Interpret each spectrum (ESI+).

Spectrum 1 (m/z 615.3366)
strong (>30%): 59.0494 [C3H7O+] 87.0440 [C4H7O2+] 97.1012 [C7H13+] 101.0597 [C5H9O2+] 115.0753 [C6H11O2+] 125.0960 [C8H13O+] 189.1120 [C9H17O4+] 213.1118 [C11H17O4+] 227.1276 [C12H19O4+] 253.1430 [C14H21O4+] 409.2217 [C22H33O7+]
medium (5-30%): 67.0543 [C5H7+] 81.0698 [C6H9+] 83.0855 [C6H11+] 89.0596 [C4H9O2+] 93.0698 [C7H9+] 95.0855 [C7H11+] 107.0854 [C8H11+] 109.1011 [C8H13+] 111.0804 [C7H11O+] 117.0909 [C6H13O2+] 133.1011 [C10H13+] 137.0960 [C9H13O+] 151.1117 [C10H15O+] 239.1275 [C13H19O4+] 427.2315 [C22H35O8+ (C9H16O4 lost)] 579.3125 597.3240
What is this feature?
C31H51O12+; most likely C31H50O12 as [M+H]+. No structure assigned. It comes off at 5.9 min.

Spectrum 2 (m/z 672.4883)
strong (>30%): 59.0493 [C3H7O+] 115.0752 [C6H11O2+] 117.0908 [C6H13O2+]
medium (5-30%): 57.0337 [C3H5O+] 69.0699 [C5H9+] 87.0440 [C4H7O2+] 97.0647 [C6H9O+] 99.0803 [C6H11O+] 101.0960 [C6H13O+] 173.1170 [C9H17O3+] 175.1327 [C9H19O3+] 233.1744 [C12H25O4+]
weak (<5%): 157.1220 [C9H17O2+]
What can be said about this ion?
C33H70NO12+; most likely C33H66O12 as [M+NH4]+. No structure assigned. It comes off at 6.0 min.
Ranked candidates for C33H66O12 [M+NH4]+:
- CC(O)COC(C)COC(C)COC(C)COC(C)COC(C)COC(C)COC(C)COC(C)COC(C)COCC1CO1 (in silico): 8%
- CC(CO)OCC(C)OCC(C)OCC(C)OCC(C)OCC(C)OCC(C)OCC(C)OCC(C)OCC(C)OCC1CO1 (in silico): 3%
- not listed: 89%

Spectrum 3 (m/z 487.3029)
strong (>30%): 57.0701 [C4H9+] 71.0855 [C5H11+] 85.1011 [C6H13+] 89.0596 [C4H9O2+] 124.9997 [C2H6O4P+] 133.0858 [C6H13O3+] 169.0258 [C4H10O5P+] 319.1147 [C10H24O9P+ (C12H24 lost)] 487.3007 [precursor]
medium (5-30%): 59.0493 69.0699 [C5H9+] 81.0699 83.0854 [C6H11+] 93.0698 95.0853 97.1011 [C7H13+] 98.9841 99.1167 [C7H15+] 107.0854 109.1012 111.1168 [C8H15+] 125.0962 133.1004 177.1114 [C8H17O4+] 213.0520 [C6H14O6P+] 231.0623 [C6H16O7P+] 257.0784 [C8H18O7P+]
weak (<5%): 469.3336
Best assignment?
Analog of Laureth-5 (CCCCCCCCCCCCOCCOCCOCCOCCOCCO); mass difference +79.9663, +HO3P. (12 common, 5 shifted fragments) So [M+H]+ of C22H47O9P. The scaffold is a hypothesis. It comes off at 6.1 min.

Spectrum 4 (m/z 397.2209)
strong (>30%): 149.0232 [C8H5O3+] 261.1483 [C16H21O3+ (C5H12O4 lost)] 379.2109 [C21H31O6+ (H2O lost)]
medium (5-30%): 55.0546 [C4H7+] 67.0543 [C5H7+] 69.0699 [C5H9+] 71.0492 [C4H7O+] 71.0855 [C5H11+] 79.0541 [C6H7+] 81.0698 [C6H9+] 83.0491 [C5H7O+] 83.0855 [C6H11+] 93.0698 [C7H9+] 95.0855 [C7H11+] 97.1012 [C7H13+] 101.0598 [C5H9O2+] 107.0855 [C8H11+] 109.1011 [C8H13+] 119.0854 [C9H11+] 123.0804 [C8H11O+] 125.0960 [C8H13O+] 167.0339 [C8H7O4+] 189.1121 [C9H17O4+] 262.1513 295.2008 325.2126 380.2144 397.2217 [precursor]
Best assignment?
Tentative composition C21H33O7+. May be an in-source fragment. It comes off at 6.1 min.

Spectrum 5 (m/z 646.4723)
strong (>30%): 71.0855 [C5H11+] 89.0596 [C4H9O2+] 133.0858 [C6H13O3+]
medium (5-30%): 57.0701 [C4H9+] 59.0494 [C3H7O+] 73.0647 [C4H9O+] 85.1011 [C6H13+] 87.0440 [C4H7O2+] 117.0909 [C6H13O2+] 130.0861 177.1119 [C8H17O4+] 215.2003 [C13H27O2+] 227.1273 [C12H19O4+] 259.2267 [C15H31O3+] 629.4470 [C31H65O12+ (NH3 lost)]
weak (<5%): 646.4803 [precursor]
What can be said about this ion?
Ion formula C31H68NO12+; adduct and structure open. It comes off at 6.1 min.

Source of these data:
Source given for the study: built environment
Instrument: Q Exactive
Study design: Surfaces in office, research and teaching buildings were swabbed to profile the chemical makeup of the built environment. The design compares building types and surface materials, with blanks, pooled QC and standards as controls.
Method: C18 positive ESI Q Exactive Plus
Setting: office building
Material: linoleum surface swab
Extract: 50% ethanol
Surface location: floor_addIfOfficeOrLab
Study: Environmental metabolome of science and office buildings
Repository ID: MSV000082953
